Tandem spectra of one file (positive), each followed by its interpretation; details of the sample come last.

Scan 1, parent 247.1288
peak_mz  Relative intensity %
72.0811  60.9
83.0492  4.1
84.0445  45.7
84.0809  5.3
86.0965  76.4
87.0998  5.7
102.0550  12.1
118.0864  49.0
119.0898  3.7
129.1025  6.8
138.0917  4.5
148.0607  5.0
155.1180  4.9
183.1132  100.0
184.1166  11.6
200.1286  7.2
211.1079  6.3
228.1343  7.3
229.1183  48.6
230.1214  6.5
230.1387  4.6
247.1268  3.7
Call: C10H19N2O5+; most likely C10H18N2O5 as [M+H]+. No structure assigned. Class: Carboxylic acids and derivatives. Confidence 1.00. Observed at 22 s.
Annotated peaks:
- 72.0811 = C4H10N+
- 83.0492 = C5H7O+
- 84.0445 = C4H6NO+
- 84.0809 = C5H10N+
- 86.0965 = C5H12N+
- 102.0550 = C4H8NO2+
- 118.0864 = C5H12NO2+
- 129.1025 = C6H13N2O+
- 138.0917 = C8H12NO+
- 148.0607 = C5H10NO4+ (loss of C5H9NO)
- 155.1180 = C8H15N2O+ (loss of C2H4O4)
- 183.1132 = C9H15N2O2+ (loss of CH2O2 + H2O)
- 211.1079 = C10H15N2O3+ (loss of 2 H2O)
- 229.1183 = C10H17N2O4+ (loss of H2O)
- 247.1268 = precursor
Ranked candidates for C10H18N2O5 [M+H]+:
- H-glu-val-oh, CC(C)C(NC(=O)C(N)CCC(=O)O)C(=O)O, p=0.49
- gamma-glutamylvaline, CC(C)C(NC(=O)CCC(N)C(=O)O)C(=O)O, p=0.09
- none of these, p=0.42

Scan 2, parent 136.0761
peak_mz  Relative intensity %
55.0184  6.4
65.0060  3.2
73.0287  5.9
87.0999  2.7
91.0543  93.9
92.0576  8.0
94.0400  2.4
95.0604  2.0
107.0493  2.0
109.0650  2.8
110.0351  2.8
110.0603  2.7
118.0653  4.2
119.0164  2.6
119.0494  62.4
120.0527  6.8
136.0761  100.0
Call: The ion is C8H10NO+. Confidence 1.00. Observed at 21 s.
Annotated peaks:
- 55.0184 = C3H3O+ (loss of C5H7N)
- 91.0543 = C7H7+ (loss of CH3NO)
- 118.0653 = C8H8N+ (loss of H2O)
- 119.0494 = C8H7O+ (loss of NH3)
- 136.0761 = precursor

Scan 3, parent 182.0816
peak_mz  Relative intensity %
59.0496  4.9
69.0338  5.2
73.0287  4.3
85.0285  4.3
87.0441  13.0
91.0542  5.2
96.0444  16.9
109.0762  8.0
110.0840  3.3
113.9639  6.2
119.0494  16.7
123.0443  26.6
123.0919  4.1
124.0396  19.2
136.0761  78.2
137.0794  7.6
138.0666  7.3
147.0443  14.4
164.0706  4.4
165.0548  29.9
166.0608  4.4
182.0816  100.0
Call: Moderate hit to Tyrosine, NC(Cc1ccc(O)cc1)C(=O)O; C9H11NO3 as [M+H]+. The formula is firmer than the structure. Observed at 16 s.
Annotated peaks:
- 91.0542 = C7H7+ (loss of C2H5NO3)
- 119.0494 = C8H7O+ (loss of CH5NO2)
- 123.0443 = C7H7O2+ (loss of C2H5NO)
- 136.0761 = C8H10NO+ (loss of CH2O2)
- 147.0443 = C9H7O2+ (loss of H2O + NH3)
- 165.0548 = C9H9O3+ (loss of NH3)
- 182.0816 = precursor

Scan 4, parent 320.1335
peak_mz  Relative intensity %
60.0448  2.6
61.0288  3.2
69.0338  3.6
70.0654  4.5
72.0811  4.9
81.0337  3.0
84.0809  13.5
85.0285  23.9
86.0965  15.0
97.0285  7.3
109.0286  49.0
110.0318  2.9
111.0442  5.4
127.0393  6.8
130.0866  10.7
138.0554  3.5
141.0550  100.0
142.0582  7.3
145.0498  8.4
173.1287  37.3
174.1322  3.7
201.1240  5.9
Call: C13H22NO8+; most likely C13H18O8 as [M+NH4]+. No structure assigned. Confidence 1.00. Observed at 28 s.
Annotated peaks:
- 85.0285 = C4H5O2+
- 97.0285 = C5H5O2+
- 109.0286 = C6H5O2+
- 111.0442 = C6H7O2+
- 127.0393 = C6H7O3+
- 141.0550 = C7H9O3+
- 145.0498 = C6H9O4+
Ranked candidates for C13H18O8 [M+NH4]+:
- COc1c(O)cccc1OC1OC(CO)C(O)C(O)C1O, p=0.08
- Methoxybenzenediol + O-Hex, COc1cc(O)ccc1OC1OC(CO)C(O)C(O)C1O, p=0.06
- COc1cc(O)cc(OC2OC(CO)C(O)C(O)C2O)c1, p=0.03
- none of these, p=0.83

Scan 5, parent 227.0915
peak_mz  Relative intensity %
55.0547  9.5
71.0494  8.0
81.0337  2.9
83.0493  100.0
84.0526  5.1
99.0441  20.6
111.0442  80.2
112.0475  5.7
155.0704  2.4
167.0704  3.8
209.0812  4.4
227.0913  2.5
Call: The ion is C11H15O5+. Confidence 0.99. Observed at 24 s.
Annotated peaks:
- 55.0547 = C4H7+
- 71.0494 = C4H7O+
- 83.0493 = C5H7O+
- 99.0441 = C5H7O2+
- 111.0442 = C6H7O2+
- 209.0812 = C11H13O4+ (loss of H2O)
- 227.0913 = precursor

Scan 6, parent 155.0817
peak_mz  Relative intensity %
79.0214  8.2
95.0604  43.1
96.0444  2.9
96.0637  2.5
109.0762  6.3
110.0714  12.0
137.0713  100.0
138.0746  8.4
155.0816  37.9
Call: C7H11N2O2+; most likely C7H10N2O2 as [M+H]+. No structure assigned. Confidence 0.99. Observed at 18 s.
Annotated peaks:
- 95.0604 = C5H7N2+ (loss of C2H4O2)
- 109.0762 = C6H9N2+ (loss of CH2O2)
- 137.0713 = C7H9N2O+ (loss of H2O)
- 155.0816 = precursor
Ranked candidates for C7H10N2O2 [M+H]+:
- 3-(1-methylimidazol-4-yl)propanoic acid, Cn1cnc(CCC(=O)O)c1, p=0.13
- none of these, p=0.87

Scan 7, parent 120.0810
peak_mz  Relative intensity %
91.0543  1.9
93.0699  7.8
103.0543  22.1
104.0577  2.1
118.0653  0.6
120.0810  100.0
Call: The ion is C8H10N+. Confidence 1.00. Observed at 31 s.
Annotated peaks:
- 91.0543 = C7H7+ (loss of CH3N)
- 93.0699 = C7H9+ (loss of HCN)
- 103.0543 = C8H7+ (loss of NH3)
- 120.0810 = precursor

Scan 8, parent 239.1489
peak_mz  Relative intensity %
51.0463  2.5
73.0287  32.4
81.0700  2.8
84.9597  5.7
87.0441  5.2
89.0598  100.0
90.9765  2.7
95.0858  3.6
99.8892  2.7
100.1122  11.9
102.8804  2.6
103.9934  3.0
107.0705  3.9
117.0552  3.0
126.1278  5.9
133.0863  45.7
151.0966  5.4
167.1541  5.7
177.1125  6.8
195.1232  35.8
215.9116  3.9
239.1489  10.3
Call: The ion is C10H23O6+. Class: Organooxygen compounds. Possibly formed in the source. Confidence 1.00. Observed at 3 s.
Annotated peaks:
- 73.0287 = C3H5O2+
- 87.0441 = C4H7O2+
- 89.0598 = C4H9O2+
- 133.0863 = C6H13O3+
- 151.0966 = C6H15O4+ (loss of C4H8O2)
- 177.1125 = C8H17O4+ (loss of C2H6O2)
- 195.1232 = C8H19O5+ (loss of C2H4O)
- 239.1489 = precursor

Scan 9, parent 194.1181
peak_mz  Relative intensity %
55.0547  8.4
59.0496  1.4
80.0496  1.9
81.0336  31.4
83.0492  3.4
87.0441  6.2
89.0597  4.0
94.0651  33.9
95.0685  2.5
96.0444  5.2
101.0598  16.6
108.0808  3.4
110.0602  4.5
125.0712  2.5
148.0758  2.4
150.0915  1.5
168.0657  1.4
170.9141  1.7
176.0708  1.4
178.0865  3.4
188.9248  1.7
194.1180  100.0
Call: The ion is C11H16NO2+. Confidence 0.93. Observed at 25 s.
Annotated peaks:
- 55.0547 = C4H7+
- 59.0496 = C3H7O+
- 80.0496 = C5H6N+
- 81.0336 = C5H5O+
- 83.0492 = C5H7O+
- 87.0441 = C4H7O2+
- 94.0651 = C6H8N+
- 96.0444 = C5H6NO+ (loss of C6H10O)
- 101.0598 = C5H9O2+ (loss of C6H7N)
- 108.0808 = C7H10N+ (loss of C4H6O2)
- 110.0602 = C6H8NO+ (loss of C5H8O)
- 148.0758 = C9H10NO+ (loss of C2H6O)
- 150.0915 = C9H12NO+ (loss of C2H4O)
- 178.0865 = C10H12NO2+ (loss of CH4)
- 194.1180 = precursor

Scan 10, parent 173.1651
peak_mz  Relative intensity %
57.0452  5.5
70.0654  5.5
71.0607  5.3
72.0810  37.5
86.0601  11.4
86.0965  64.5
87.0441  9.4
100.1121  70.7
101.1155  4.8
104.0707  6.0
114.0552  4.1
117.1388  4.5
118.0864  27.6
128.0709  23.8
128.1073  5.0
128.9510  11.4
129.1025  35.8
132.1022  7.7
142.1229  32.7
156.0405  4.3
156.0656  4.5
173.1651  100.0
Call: C9H21N2O+; most likely C9H20N2O as [M+H]+. No structure assigned. Confidence 0.97. Observed at 23 s.
Annotated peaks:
- 57.0452 = C2H5N2+
- 70.0654 = C4H8N+
- 71.0607 = C3H7N2+
- 72.0810 = C4H10N+
- 86.0601 = C4H8NO+ (loss of C5H13N)
- 86.0965 = C5H12N+ (loss of C4H9NO)
- 100.1121 = C6H14N+ (loss of C3H7NO)
- 117.1388 = C6H17N2+ (loss of C3H4O)
- 128.1073 = C7H14NO+ (loss of C2H7N)
- 129.1025 = C6H13N2O+ (loss of C3H8)
- 142.1229 = C8H16NO+ (loss of CH5N)
- 173.1651 = precursor
Ranked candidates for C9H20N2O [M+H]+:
- N-[5-(methylamino)pentyl]propanamide, CCC(=O)NCCCCCNC (in silico), p=0.19
- none of these, p=0.81

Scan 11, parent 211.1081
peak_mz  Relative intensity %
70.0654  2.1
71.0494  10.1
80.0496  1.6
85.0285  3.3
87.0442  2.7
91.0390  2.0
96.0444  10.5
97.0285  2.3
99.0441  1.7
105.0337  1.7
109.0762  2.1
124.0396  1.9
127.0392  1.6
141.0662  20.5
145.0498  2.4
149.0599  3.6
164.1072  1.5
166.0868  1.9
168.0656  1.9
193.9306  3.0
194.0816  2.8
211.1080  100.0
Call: The ion is C10H15N2O3+. Confidence 0.99. Observed at 19 s.
Annotated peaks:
- 70.0654 = C4H8N+
- 71.0494 = C4H7O+
- 80.0496 = C5H6N+
- 85.0285 = C4H5O2+
- 87.0442 = C4H7O2+
- 91.0390 = C3H7O3+
- 96.0444 = C5H6NO+
- 97.0285 = C5H5O2+
- 99.0441 = C5H7O2+
- 105.0337 = C7H5O+
- 109.0762 = C6H9N2+
- 124.0396 = C6H6NO2+ (loss of C4H9NO)
- 127.0392 = C6H7O3+ (loss of C4H8N2)
- 141.0662 = C6H9N2O2+ (loss of C4H6O)
- 149.0599 = C9H9O2+ (loss of CH6N2O)
- 166.0868 = C9H12NO2+ (loss of CH3NO)
- 168.0656 = C8H10NO3+ (loss of C2H5N)
- 194.0816 = C10H12NO3+ (loss of NH3)
- 211.1080 = precursor

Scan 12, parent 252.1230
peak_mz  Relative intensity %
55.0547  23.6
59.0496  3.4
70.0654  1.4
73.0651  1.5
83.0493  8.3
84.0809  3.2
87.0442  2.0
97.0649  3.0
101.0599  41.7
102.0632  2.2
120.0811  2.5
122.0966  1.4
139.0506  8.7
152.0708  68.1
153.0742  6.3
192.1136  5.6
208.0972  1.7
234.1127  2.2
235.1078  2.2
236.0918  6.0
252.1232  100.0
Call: The ion is C13H18NO4+. Confidence 1.00. Observed at 32 s.
Annotated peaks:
- 55.0547 = C4H7+
- 59.0496 = C3H7O+
- 83.0493 = C5H7O+
- 84.0809 = C5H10N+
- 97.0649 = C6H9O+
- 101.0599 = C5H9O2+
- 152.0708 = C8H10NO2+
- 236.0918 = C12H14NO4+ (loss of CH4)
- 252.1232 = precursor

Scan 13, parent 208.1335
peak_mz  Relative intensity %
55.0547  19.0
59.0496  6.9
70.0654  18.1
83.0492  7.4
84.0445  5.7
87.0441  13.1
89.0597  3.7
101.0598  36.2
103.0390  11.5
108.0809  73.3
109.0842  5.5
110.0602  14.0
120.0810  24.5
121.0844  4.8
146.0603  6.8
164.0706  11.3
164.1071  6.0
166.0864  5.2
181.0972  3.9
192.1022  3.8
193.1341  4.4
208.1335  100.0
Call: The ion is C12H18NO2+. Confidence 1.00. Observed at 31 s.
Annotated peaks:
- 55.0547 = C4H7+
- 59.0496 = C3H7O+
- 70.0654 = C4H8N+
- 83.0492 = C5H7O+
- 84.0445 = C4H6NO+
- 87.0441 = C4H7O2+
- 101.0598 = C5H9O2+
- 108.0809 = C7H10N+
- 110.0602 = C6H8NO+ (loss of C6H10O)
- 120.0810 = C8H10N+ (loss of C4H8O2)
- 146.0603 = C9H8NO+ (loss of C3H10O)
- 164.0706 = C9H10NO2+ (loss of C3H8)
- 164.1071 = C10H14NO+ (loss of C2H4O)
- 166.0864 = C9H12NO2+ (loss of C3H6)
- 192.1022 = C11H14NO2+ (loss of CH4)
- 208.1335 = precursor

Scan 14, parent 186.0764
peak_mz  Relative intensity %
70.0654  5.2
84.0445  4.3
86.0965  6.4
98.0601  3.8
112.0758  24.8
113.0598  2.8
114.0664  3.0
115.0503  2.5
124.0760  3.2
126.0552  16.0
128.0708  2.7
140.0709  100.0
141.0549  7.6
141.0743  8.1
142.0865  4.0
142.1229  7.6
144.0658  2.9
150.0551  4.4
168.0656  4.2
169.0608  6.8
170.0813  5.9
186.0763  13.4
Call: The ion is C8H12NO4+. Confidence 1.00. Observed at 26 s.
Annotated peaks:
- 70.0654 = C4H8N+
- 84.0445 = C4H6NO+
- 86.0965 = C5H12N+ (loss of C3O4)
- 112.0758 = C6H10NO+ (loss of C2H2O3)
- 126.0552 = C6H8NO2+ (loss of C2H4O2)
- 140.0709 = C7H10NO2+ (loss of CH2O2)
- 141.0549 = C7H9O3+ (loss of CH3NO)
- 150.0551 = C8H8NO2+ (loss of 2 H2O)
- 168.0656 = C8H10NO3+ (loss of H2O)
- 186.0763 = precursor
Ranked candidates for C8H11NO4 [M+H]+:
- 1-(2-oxopropanoyl)pyrrolidine-2-carboxylic acid, CC(=O)C(=O)N1CCCC1C(=O)O, p=0.23
- none of these, p=0.77

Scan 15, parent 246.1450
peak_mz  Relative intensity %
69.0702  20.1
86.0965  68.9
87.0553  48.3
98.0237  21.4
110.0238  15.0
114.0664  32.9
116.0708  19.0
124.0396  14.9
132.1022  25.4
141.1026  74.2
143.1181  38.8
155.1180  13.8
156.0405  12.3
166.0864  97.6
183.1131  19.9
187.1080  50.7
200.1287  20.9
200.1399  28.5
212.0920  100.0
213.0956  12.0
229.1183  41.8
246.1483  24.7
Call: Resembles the [M+H]+ spectrum of aspartylleucine (CC(C)CC(NC(=O)C(N)CC(=O)O)C(=O)O, m/z 247.1288); the precursor differs by +HN -O. That gives C10H19N3O4 ([M+H]+). Treat the relationship as a lead only. Observed at 31 s.
Annotated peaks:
- 69.0702 = C5H9+
- 86.0965 = C5H12N+
- 87.0553 = C3H7N2O+
- 98.0237 = C4H4NO2+
- 110.0238 = C5H4NO2+
- 114.0664 = C4H8N3O+
- 116.0708 = C5H10NO2+
- 124.0396 = C6H6NO2+
- 132.1022 = C6H14NO2+
- 141.1026 = C7H13N2O+
- 143.1181 = C7H15N2O+
- 155.1180 = C8H15N2O+ (loss of C2H5NO3)
- 166.0864 = C9H12NO2+ (loss of CH8N2O2)
- 183.1131 = C9H15N2O2+ (loss of CH5NO2)
- 187.1080 = C8H15N2O3+ (loss of C2H5NO)
- 200.1399 = C9H18N3O2+ (loss of CH2O2)
- 229.1183 = C10H17N2O4+ (loss of NH3)

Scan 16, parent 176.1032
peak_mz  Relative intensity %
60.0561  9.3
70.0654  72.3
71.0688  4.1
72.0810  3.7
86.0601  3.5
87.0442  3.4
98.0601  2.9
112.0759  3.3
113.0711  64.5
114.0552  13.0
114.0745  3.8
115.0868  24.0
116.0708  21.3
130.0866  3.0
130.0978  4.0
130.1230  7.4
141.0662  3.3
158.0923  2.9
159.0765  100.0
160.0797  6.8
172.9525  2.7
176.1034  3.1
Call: Citrulline, C6H13N3O3, [M+H]+, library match (level 2). SMILES NC(=O)NCCCC(N)C(=O)O No standard was run, so an isomer is possible. Observed at 18 s.
Annotated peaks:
- 70.0654 = C4H8N+
- 86.0601 = C4H8NO+ (loss of C2H6N2O2)
- 113.0711 = C5H9N2O+ (loss of CH5NO2)
- 114.0552 = C5H8NO2+ (loss of CH6N2O)
- 115.0868 = C5H11N2O+ (loss of CH3NO2)
- 116.0708 = C5H10NO2+ (piece *CCCC(N)C(=O)O)
- 130.0978 = C5H12N3O+ (loss of CH2O2)
- 141.0662 = C6H9N2O2+ (loss of H2O + NH3)
- 159.0765 = C6H11N2O3+ (loss of NH3)
- 176.1034 = precursor

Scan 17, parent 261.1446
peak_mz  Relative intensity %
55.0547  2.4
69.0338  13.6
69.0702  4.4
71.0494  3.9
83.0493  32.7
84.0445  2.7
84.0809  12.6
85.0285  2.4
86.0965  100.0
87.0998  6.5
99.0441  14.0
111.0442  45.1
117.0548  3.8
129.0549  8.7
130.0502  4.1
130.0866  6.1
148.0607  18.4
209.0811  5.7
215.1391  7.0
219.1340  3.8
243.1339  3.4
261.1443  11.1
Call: C11H21N2O5+; most likely C11H20N2O5 as [M+H]+. No structure assigned. Confidence 0.84. Observed at 23 s.
Annotated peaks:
- 69.0338 = C4H5O+
- 69.0702 = C5H9+
- 83.0493 = C5H7O+
- 84.0809 = C5H10N+
- 86.0965 = C5H12N+
- 99.0441 = C5H7O2+
- 111.0442 = C6H7O2+
- 129.0549 = C6H9O3+
- 130.0502 = C5H8NO3+
- 130.0866 = C6H12NO2+
- 148.0607 = C5H10NO4+
- 215.1391 = C10H19N2O3+ (loss of CH2O2)
- 261.1443 = precursor
Ranked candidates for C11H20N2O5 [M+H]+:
- Leu-Glu, CC(C)CC(N)C(=O)NC(CCC(=O)O)C(=O)O, p=0.08
- Isoleucylglutamate, CCC(C)C(N)C(=O)NC(CCC(=O)O)C(=O)O, p=0.06
- none of these, p=0.86

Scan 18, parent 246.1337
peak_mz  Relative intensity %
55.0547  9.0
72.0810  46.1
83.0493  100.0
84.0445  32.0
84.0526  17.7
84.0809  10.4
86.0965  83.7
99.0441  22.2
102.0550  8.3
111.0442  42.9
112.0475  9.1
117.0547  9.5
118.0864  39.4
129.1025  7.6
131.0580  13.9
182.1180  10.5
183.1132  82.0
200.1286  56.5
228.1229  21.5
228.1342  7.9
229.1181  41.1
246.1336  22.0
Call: The ion is C11H20NO5+. Confidence 0.95. Observed at 23 s.
Annotated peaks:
- 55.0547 = C4H7+
- 72.0810 = C4H10N+
- 83.0493 = C5H7O+
- 84.0445 = C4H6NO+
- 84.0809 = C5H10N+
- 86.0965 = C5H12N+
- 99.0441 = C5H7O2+
- 102.0550 = C4H8NO2+
- 111.0442 = C6H7O2+
- 117.0547 = C5H9O3+
- 118.0864 = C5H12NO2+
- 182.1180 = C10H16NO2+ (loss of CH2O2 + H2O)
- 200.1286 = C10H18NO3+ (loss of CH2O2)
- 228.1229 = C11H18NO4+ (loss of H2O)
- 246.1336 = precursor

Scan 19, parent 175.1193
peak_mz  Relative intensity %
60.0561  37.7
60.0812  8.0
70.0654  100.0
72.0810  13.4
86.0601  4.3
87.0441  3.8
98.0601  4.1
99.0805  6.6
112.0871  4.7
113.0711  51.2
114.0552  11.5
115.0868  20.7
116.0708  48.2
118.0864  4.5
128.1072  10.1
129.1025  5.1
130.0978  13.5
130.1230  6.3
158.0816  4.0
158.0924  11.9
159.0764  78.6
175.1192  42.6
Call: [M+H]+ of C6H14N4O2: Arginine, NC(N)=NCCCC(N)C(=O)O. Confidence 0.91. Observed at 14 s.
Annotated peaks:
- 60.0812 = C3H10N+
- 70.0654 = C4H8N+
- 72.0810 = C4H10N+
- 86.0601 = C4H8NO+ (loss of C2H7N3O)
- 98.0601 = C5H8NO+ (loss of CH7N3O)
- 112.0871 = C5H10N3+ (loss of CH5NO2)
- 113.0711 = C5H9N2O+ (loss of CH6N2O)
- 114.0552 = C5H8NO2+ (loss of CH7N3)
- 115.0868 = C5H11N2O+ (loss of CH4N2O)
- 116.0708 = C5H10NO2+ (piece *CCCC(N)C(=O)O)
- 118.0864 = C5H12NO2+ (piece *CCCC(N)C(=O)O)
- 130.0978 = C5H12N3O+ (loss of CH3NO)
- 158.0924 = C6H12N3O2+ (loss of NH3)
- 175.1192 = precursor
Ranked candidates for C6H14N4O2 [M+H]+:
- Arginine, NC(N)=NCCCC(N)C(=O)O, p=0.91
- none of these, p=0.09

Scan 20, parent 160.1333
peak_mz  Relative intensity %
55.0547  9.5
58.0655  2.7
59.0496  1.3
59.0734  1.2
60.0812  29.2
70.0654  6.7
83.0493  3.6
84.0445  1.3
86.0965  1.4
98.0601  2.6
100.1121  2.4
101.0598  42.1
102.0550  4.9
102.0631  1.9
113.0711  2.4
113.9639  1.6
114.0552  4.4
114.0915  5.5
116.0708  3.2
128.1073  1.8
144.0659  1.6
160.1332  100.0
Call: The ion is C8H18NO2+. Confidence 1.00. Observed at 17 s.
Annotated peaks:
- 55.0547 = C4H7+
- 58.0655 = C3H8N+
- 60.0812 = C3H10N+
- 70.0654 = C4H8N+ (loss of C4H10O2)
- 83.0493 = C5H7O+ (loss of C3H11NO)
- 98.0601 = C5H8NO+ (loss of C3H10O)
- 100.1121 = C6H14N+ (loss of C2H4O2)
- 101.0598 = C5H9O2+ (loss of C3H9N)
- 102.0550 = C4H8NO2+ (loss of C4H10)
- 114.0915 = C6H12NO+ (loss of C2H6O)
- 116.0708 = C5H10NO2+ (loss of C3H8)
- 128.1073 = C7H14NO+ (loss of CH4O)
- 160.1332 = precursor

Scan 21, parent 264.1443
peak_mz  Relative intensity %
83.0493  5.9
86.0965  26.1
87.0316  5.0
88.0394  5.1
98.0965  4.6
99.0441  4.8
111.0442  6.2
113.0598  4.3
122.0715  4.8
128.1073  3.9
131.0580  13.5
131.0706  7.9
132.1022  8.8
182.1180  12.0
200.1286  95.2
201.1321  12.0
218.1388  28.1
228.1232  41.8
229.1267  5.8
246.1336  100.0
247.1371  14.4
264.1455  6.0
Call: Level 3: related to the [M+H]+ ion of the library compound, CC(C)CC(NC(C=O)C(O)C(O)C(O)CO)C(=O)O, with -CH2O (-30.0106 Da). Ion C11H22NO6+, neutral C11H21NO6. The link is tentative. Observed at 22 s.
Annotated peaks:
- 86.0965 = C5H12N+
- 88.0394 = C3H6NO2+
- 98.0965 = C6H12N+
- 99.0441 = C5H7O2+
- 128.1073 = C7H14NO+
- 132.1022 = C6H14NO2+
- 182.1180 = C10H16NO2+ (loss of CH6O4)
- 200.1286 = C10H18NO3+ (loss of CH2O2 + H2O)
- 218.1388 = C10H20NO4+ (loss of CH2O2)
- 228.1232 = C11H18NO4+ (loss of 2 H2O)
- 246.1336 = C11H20NO5+ (loss of H2O)
- 264.1455 = precursor

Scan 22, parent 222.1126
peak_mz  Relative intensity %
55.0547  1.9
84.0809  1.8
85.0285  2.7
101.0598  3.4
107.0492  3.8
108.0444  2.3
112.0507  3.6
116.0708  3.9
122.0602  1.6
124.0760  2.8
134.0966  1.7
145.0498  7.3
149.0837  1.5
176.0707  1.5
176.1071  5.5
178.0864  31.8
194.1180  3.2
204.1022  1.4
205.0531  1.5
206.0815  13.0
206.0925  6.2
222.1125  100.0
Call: C12H16NO3+; most likely C12H15NO3 as [M+H]+. No structure assigned. Confidence 0.81. Observed at 25 s.
Annotated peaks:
- 55.0547 = C4H7+
- 84.0809 = C5H10N+
- 85.0285 = C4H5O2+
- 101.0598 = C5H9O2+
- 107.0492 = C7H7O+
- 108.0444 = C6H6NO+
- 116.0708 = C5H10NO2+
- 122.0602 = C7H8NO+
- 124.0760 = C7H10NO+ (loss of C5H6O2)
- 134.0966 = C9H12N+ (loss of C3H4O3)
- 176.0707 = C10H10NO2+ (loss of C2H6O)
- 176.1071 = C11H14NO+ (loss of CH2O2)
- 178.0864 = C10H12NO2+ (loss of C2H4O)
- 194.1180 = C11H16NO2+ (loss of CO)
- 204.1022 = C12H14NO2+ (loss of H2O)
- 206.0815 = C11H12NO3+ (loss of CH4)
- 222.1125 = precursor

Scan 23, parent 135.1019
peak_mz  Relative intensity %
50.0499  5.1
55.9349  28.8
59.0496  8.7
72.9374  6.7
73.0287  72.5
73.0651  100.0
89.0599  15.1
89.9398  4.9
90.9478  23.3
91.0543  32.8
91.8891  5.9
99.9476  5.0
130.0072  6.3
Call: C6H15O3+; most likely C6H14O3 as [M+H]+. No structure assigned. Class: Organooxygen compounds. Confidence 0.94. Observed at 7 s.
Annotated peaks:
- 59.0496 = C3H7O+ (loss of C3H8O2)
- 73.0287 = C3H5O2+ (loss of C3H10O)
- 73.0651 = C4H9O+ (loss of C2H6O2)
- 89.0599 = C4H9O2+ (loss of C2H6O)

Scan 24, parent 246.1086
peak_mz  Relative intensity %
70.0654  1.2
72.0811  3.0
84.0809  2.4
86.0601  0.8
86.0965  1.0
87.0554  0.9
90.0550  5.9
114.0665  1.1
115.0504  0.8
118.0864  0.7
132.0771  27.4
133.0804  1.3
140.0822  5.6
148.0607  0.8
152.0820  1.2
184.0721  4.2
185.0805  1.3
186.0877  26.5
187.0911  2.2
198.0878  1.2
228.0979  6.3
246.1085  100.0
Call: The ion is C9H16N3O5+. Confidence 0.97. Observed at 18 s.
Annotated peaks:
- 70.0654 = C4H8N+
- 72.0811 = C4H10N+
- 84.0809 = C5H10N+
- 90.0550 = C3H8NO2+
- 114.0665 = C4H8N3O+
- 132.0771 = C4H10N3O2+
- 140.0822 = C6H10N3O+
- 152.0820 = C7H10N3O+ (loss of C2H6O4)
- 184.0721 = C7H10N3O3+ (loss of C2H6O2)
- 186.0877 = C7H12N3O3+ (loss of C2H4O2)
- 198.0878 = C8H12N3O3+ (loss of CH4O2)
- 228.0979 = C9H14N3O4+ (loss of H2O)
- 246.1085 = precursor

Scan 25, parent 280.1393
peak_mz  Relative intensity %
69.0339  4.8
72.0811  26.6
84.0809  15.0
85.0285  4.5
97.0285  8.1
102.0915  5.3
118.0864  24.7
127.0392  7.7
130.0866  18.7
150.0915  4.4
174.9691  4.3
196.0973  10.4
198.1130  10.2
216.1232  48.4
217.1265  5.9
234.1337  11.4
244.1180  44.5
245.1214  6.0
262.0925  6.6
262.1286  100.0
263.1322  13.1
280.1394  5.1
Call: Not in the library, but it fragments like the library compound (CC(C)(C)C(N)C(=O)OCC(=O)C(O)C(O)C(O)CO) offset by -14.0157 = -CH2. Likely C11H21NO7, observed as [M+H]+. The scaffold is a hypothesis. Observed at 18 s.
Annotated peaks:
- 72.0811 = C4H10N+
- 84.0809 = C5H10N+
- 85.0285 = C4H5O2+
- 97.0285 = C5H5O2+
- 102.0915 = C5H12NO+
- 118.0864 = C5H12NO2+
- 130.0866 = C6H12NO2+
- 150.0915 = C9H12NO+
- 196.0973 = C10H14NO3+ (loss of CH8O4)
- 198.1130 = C10H16NO3+ (loss of CH6O4)
- 216.1232 = C10H18NO4+ (loss of CH2O2 + H2O)
- 234.1337 = C10H20NO5+ (loss of CH2O2)
- 244.1180 = C11H18NO5+ (loss of 2 H2O)
- 262.1286 = C11H20NO6+ (loss of H2O)
- 280.1394 = precursor

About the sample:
Species: Homo sapiens
MS platform: Q Exactive
Study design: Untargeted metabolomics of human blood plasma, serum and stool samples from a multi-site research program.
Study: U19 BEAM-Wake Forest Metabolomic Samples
